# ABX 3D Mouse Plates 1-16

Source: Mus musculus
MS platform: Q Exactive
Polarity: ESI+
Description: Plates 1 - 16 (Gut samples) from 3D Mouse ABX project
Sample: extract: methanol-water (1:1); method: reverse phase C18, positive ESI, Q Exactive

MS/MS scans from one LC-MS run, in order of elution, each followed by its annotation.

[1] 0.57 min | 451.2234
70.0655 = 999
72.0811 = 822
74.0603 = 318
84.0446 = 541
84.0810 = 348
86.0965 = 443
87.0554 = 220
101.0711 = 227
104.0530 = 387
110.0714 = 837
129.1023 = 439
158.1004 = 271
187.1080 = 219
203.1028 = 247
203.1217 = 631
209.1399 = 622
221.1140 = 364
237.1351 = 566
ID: Likely formula C18H34N4O7S ([M+H]+, ion C18H35N4O7S+). Estimated probability 0.93.
Candidates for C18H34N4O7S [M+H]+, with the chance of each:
  CSCCC(N)C(=O)NC(C(=O)NC(C(=O)NC(C(=O)O)C(C)O)C(C)O)C(C)C (in silico): 0.21
  none of these: 0.79
Peaks:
  237.1351 C11H17N4O2+
  221.1140 C8H17N2O5+
  209.1399 C10H17N4O+
  203.1217 C9H19N2OS+
  203.1028 C8H15N2O4+
  187.1080 C8H15N2O3+
  158.1004 C8H16NS+
  110.0714 C5H8N3+
  104.0530 C4H10NS+
  101.0711 C4H9N2O+
  87.0554 C3H7N2O+
  86.0965 C5H12N+
  84.0810 C5H10N+
  84.0446 C4H6NO+
  74.0603 C3H8NO+
  72.0811 C4H10N+
  70.0655 C4H8N+

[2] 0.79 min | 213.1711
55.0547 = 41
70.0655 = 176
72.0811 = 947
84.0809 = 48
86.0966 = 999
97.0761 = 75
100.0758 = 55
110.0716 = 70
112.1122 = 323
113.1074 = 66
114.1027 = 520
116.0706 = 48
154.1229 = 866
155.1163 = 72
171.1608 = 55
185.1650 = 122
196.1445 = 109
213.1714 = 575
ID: Best ion formula, uncertain: C10H21N4O+. Estimated probability 0.80.
Peaks:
  213.1714 C10H21N4O+ (precursor)
  196.1445 C10H18N3O+
  171.1608 C8H19N4+
  154.1229 C9H16NO+
  114.1027 C5H12N3+
  113.1074 C6H13N2+
  112.1122 C7H14N+
  110.0716 C5H8N3+
  100.0758 C5H10NO+
  97.0761 C5H9N2+
  86.0966 C5H12N+
  84.0809 C5H10N+
  72.0811 C4H10N+
  70.0655 C4H8N+
  55.0547 C4H7+

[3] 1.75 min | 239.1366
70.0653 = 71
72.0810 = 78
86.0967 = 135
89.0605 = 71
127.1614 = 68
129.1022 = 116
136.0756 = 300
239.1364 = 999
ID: Likely formula C10H20N2O3 ([M+Na]+, ion C10H20N2NaO3+). Likely class: Carboxylic acids and derivatives. This ion alone may not settle the call. Estimated probability 0.92.
Peaks:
  239.1364 C10H20N2NaO3+ (precursor)
  136.0756 C8H10NO+
  89.0605 C4H9O2+
  86.0967 C5H12N+
  72.0810 C4H10N+
  70.0653 C4H8N+

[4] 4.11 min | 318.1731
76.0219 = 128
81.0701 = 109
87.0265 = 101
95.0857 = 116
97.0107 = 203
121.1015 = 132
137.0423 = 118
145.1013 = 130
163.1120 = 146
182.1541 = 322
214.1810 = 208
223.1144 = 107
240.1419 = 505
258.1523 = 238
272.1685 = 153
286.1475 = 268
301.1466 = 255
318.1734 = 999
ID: Likely formula C15H27NO4S ([M+H]+, ion C15H28NO4S+). Likely class: Carboxylic acids and derivatives. Estimated probability 0.85.
Candidates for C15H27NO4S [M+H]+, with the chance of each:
  COC(=O)CCCCCCCCCC1NC(C(=O)O)CS1 (in silico): 0.19
  O=C(O)CCCCCCCCCCC1NC(C(=O)O)CS1 (in silico): 0.03
  none of these: 0.78
Peaks:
  318.1734 C15H28NO4S+ (precursor)
  301.1466 C15H25O4S+
  286.1475 C14H24NO3S+
  272.1685 C14H26NO2S+
  258.1523 C13H24NO2S+
  240.1419 C13H22NOS+
  223.1144 C13H19OS+
  214.1810 C12H24NO2+
  182.1541 C11H20NO+
  163.1120 C11H15O+
  145.1013 C11H13+
  137.0423 C8H9S+
  121.1015 C9H13+
  97.0107 C5H5S+
  95.0857 C7H11+
  87.0265 C4H7S+
  81.0701 C6H9+
  76.0219 C2H6NS+

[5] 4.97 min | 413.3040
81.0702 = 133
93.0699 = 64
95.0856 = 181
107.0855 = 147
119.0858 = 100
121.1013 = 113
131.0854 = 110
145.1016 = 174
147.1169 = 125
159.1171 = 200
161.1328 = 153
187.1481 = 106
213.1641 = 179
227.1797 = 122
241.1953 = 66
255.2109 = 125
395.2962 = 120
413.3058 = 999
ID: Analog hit: a known compound | CC(CCC(O)C(C)C(=O)O)C1CCC2C3C(O)CC4CC(O)CCC4(C)C3CCC12C | [M+H-2H2O]+ | delta -2.0157 | -H2. (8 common, 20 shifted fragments) Ion formula C27H41O3+. The link is tentative.
Peaks:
  413.3058 C27H41O3+ (precursor)
  395.2962 C27H39O2+
  255.2109 C19H27+
  241.1953 C18H25+
  227.1797 C17H23+
  213.1641 C16H21+
  187.1481 C14H19+
  161.1328 C12H17+
  159.1171 C12H15+
  147.1169 C11H15+
  145.1016 C11H13+
  131.0854 C10H11+
  121.1013 C9H13+
  119.0858 C9H11+
  107.0855 C8H11+
  95.0856 C7H11+
  93.0699 C7H9+

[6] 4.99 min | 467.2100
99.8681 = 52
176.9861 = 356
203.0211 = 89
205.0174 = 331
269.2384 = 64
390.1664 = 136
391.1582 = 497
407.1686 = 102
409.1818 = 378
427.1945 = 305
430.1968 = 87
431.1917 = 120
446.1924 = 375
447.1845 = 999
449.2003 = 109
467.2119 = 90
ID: Not annotated.

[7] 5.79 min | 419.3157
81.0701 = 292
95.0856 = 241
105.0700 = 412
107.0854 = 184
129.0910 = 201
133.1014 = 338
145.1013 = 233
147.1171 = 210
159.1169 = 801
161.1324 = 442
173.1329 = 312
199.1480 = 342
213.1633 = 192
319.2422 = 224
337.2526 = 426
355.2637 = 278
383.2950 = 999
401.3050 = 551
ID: Composition C26H43O4+; not identified further. Likely class: Steroids and steroid derivatives. Estimated probability 1.00.
Peaks:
  401.3050 C26H41O3+
  383.2950 C26H39O2+
  355.2637 C24H35O2+
  337.2526 C24H33O+
  319.2422 C24H31+
  213.1633 C16H21+
  199.1480 C15H19+
  173.1329 C13H17+
  161.1324 C12H17+
  159.1169 C12H15+
  147.1171 C11H15+
  145.1013 C11H13+
  133.1014 C10H13+
  107.0854 C8H11+
  105.0700 C8H9+
  95.0856 C7H11+
  81.0701 C6H9+

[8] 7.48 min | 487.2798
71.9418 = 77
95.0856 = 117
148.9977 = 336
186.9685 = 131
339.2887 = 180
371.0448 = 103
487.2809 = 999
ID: Likely formula C23H45O7P ([M+Na]+, ion C23H45NaO7P+). Likely class: Glycerophospholipids. Estimated probability 0.92.
Candidates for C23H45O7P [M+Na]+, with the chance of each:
  CCCCCCCCC=CCCCCCCCC(=O)OCC(O)COP(=O)(OC)OC: 0.21
  CCCCCCCCC=CCCCCCCCC(=O)OCC(O)COP(=O)(O)OCC: 0.19
  CCCCCCCCC=CCCCCCCCC(=O)OC(CO)COP(=O)(OC)OC (in silico): 0.03
  none of these: 0.57
Peaks:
  487.2809 C23H45NaO7P+ (precursor)
  339.2887 C21H39O3+
  148.9977 C2H7NaO4P+
  95.0856 C7H11+
